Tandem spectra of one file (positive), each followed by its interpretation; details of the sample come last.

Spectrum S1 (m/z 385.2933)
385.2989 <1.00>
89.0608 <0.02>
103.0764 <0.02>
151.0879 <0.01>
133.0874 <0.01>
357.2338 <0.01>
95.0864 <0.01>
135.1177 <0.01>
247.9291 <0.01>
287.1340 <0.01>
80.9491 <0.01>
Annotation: Likely formula C20H42O5 ([M+Na]+, ion C20H42NaO5+). Likely class: Organooxygen compounds. This ion alone may not settle the call. RT 7.0 min.
Assigned peaks: 135.1177 = C10H15+; 103.0764 = C5H11O2+; 95.0864 = C7H11+

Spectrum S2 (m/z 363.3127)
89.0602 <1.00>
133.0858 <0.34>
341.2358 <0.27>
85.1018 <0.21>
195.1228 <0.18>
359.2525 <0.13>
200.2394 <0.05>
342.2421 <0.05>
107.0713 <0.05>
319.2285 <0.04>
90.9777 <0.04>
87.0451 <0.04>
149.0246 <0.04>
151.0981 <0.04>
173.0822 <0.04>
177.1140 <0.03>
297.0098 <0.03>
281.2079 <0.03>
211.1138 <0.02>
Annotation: Likely formula C20H42O5 ([M+H]+, ion C20H43O5+). Likely class: Organooxygen compounds. RT 7.0 min.
Chance of each structure for C20H42O5 [M+H]+: 30% 3,6,9,12-Tetraoxatetracosan-1-ol, CCCCCCCCCCCCOCCOCCOCCOCCO; 8% 2-[2-[2-(2-dodecan-2-yloxyethoxy)ethoxy]ethoxy]ethanol, CCCCCCCCCCC(C)OCCOCCOCCOCCO; 62% something else
Assigned peaks: 195.1228 = C8H19O5+; 107.0713 = C4H11O3+; 85.1018 = C6H13+

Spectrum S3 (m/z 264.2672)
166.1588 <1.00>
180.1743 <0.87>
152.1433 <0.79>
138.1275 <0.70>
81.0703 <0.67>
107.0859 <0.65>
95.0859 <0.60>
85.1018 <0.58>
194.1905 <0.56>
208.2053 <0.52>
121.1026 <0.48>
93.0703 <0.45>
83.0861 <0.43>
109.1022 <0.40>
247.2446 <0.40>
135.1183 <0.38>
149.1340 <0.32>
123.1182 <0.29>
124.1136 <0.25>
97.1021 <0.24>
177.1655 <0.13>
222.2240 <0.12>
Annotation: The ion is C18H34N+. Likely class: Organonitrogen compounds. RT 7.5 min.
Assigned peaks: 247.2446 = C18H31+ loss of NH3; 222.2240 = C15H28N+ loss of C3H6; 208.2053 = C14H26N+ loss of C4H8; 194.1905 = C13H24N+ loss of C5H10; 180.1743 = C12H22N+ loss of C6H12; 177.1655 = C13H21+ loss of C5H13N; 166.1588 = C11H20N+ loss of C7H14; 152.1433 = C10H18N+; 149.1340 = C11H17+; 138.1275 = C9H16N+; 135.1183 = C10H15+; 124.1136 = C8H14N+; 123.1182 = C9H15+; 121.1026 = C9H13+; 109.1022 = C8H13+; 107.0859 = C8H11+; 97.1021 = C7H13+; 95.0859 = C7H11+; 93.0703 = C7H9+; 85.1018 = C6H13+; 83.0861 = C6H11+; 81.0703 = C6H9+

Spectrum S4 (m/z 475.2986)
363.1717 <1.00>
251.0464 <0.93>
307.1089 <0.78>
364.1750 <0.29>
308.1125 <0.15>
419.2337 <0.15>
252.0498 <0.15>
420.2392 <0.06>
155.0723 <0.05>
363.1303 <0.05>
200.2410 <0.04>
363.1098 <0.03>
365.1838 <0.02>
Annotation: Likely formula C28H43O4P ([M+H]+, ion C28H44O4P+). Likely class: Organic phosphoric acids and derivatives. RT 8.2 min.
Chance of each structure for C28H43O4P [M+H]+: 30% bis(2,4-ditert-butylphenyl) hydrogen phosphate, CC(C)(C)c1ccc(OP(=O)(O)Oc2ccc(C(C)(C)C)cc2C(C)(C)C)c(C(C)(C)C)c1; 7% bis(2,6-ditert-butylphenyl) hydrogen phosphate, CC(C)(C)c1cccc(C(C)(C)C)c1OP(=O)(O)Oc1c(C(C)(C)C)cccc1C(C)(C)C; 4% CC(C)(C)CC(C)(C)c1ccc(OP(=O)(O)Oc2ccc(C(C)(C)CC(C)(C)C)cc2)cc1; 3% bis(3,5-ditert-butylphenyl) hydrogen phosphate, CC(C)(C)c1cc(OP(=O)(O)Oc2cc(C(C)(C)C)cc(C(C)(C)C)c2)cc(C(C)(C)C)c1; 56% something else
Assigned peaks: 419.2337 = C24H36O4P+ loss of C4H8; 363.1717 = C20H28O4P+; 307.1089 = C16H20O4P+; 251.0464 = C12H12O4P+

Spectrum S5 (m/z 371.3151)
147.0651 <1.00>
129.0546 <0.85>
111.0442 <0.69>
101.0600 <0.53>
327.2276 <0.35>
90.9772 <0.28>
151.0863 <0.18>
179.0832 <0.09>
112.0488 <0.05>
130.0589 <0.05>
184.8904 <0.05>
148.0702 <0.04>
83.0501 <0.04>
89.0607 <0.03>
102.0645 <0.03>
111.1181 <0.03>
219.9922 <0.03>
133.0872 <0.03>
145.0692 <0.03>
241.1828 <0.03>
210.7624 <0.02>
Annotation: Tentative: Di(2-ethylhexyl) adipate (C22H42O4, [M+H]+), CCCCC(CC)COC(=O)CCCCC(=O)OCC(CC)CCCC, or a close isomer. (Lipids and lipid-like molecules > Fatty Acyls). RT 9.1 min.
Assigned peaks: 241.1828 = C14H25O3+; 147.0651 = C6H11O4+; 129.0546 = C6H9O3+; 111.0442 = C6H7O2+; 101.0600 = C5H9O2+; 83.0501 = C5H7O+

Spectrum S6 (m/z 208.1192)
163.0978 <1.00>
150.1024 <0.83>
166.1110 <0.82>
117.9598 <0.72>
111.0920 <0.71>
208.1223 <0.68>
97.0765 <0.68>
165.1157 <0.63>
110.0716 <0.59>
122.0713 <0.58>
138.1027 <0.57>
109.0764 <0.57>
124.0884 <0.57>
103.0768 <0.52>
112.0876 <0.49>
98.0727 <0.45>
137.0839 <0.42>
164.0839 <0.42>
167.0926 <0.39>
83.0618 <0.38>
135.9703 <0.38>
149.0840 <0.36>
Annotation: The ion is C9H14N5O+. This ion alone may not settle the call. RT 9.3 min.
Assigned peaks: 208.1223 = precursor; 167.0926 = C7H11N4O+ loss of C2H3N; 165.1157 = C8H13N4+ loss of HNCO; 164.0839 = C8H10N3O+ loss of CH4N2; 163.0978 = C8H11N4+ loss of CH3NO; 150.1024 = C8H12N3+ loss of CH2N2O; 149.0840 = C7H9N4+ loss of C2H5NO; 138.1027 = C7H12N3+ loss of C2H2N2O; 137.0839 = C6H9N4+ loss of C3H5NO; 124.0884 = C6H10N3+ loss of C3H4N2O; 122.0713 = C6H8N3+ loss of C3H6N2O; 112.0876 = C5H10N3+ loss of C4H4N2O; 111.0920 = C6H11N2+ loss of C3H3N3O; 110.0716 = C5H8N3+ loss of C4H6N2O; 109.0764 = C6H9N2+ loss of C3H5N3O; 98.0727 = C4H8N3+; 97.0765 = C5H9N2+; 83.0618 = C4H7N2+

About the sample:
Sample origin: Homo sapiens
Acquired on: Q Exactive
Preparation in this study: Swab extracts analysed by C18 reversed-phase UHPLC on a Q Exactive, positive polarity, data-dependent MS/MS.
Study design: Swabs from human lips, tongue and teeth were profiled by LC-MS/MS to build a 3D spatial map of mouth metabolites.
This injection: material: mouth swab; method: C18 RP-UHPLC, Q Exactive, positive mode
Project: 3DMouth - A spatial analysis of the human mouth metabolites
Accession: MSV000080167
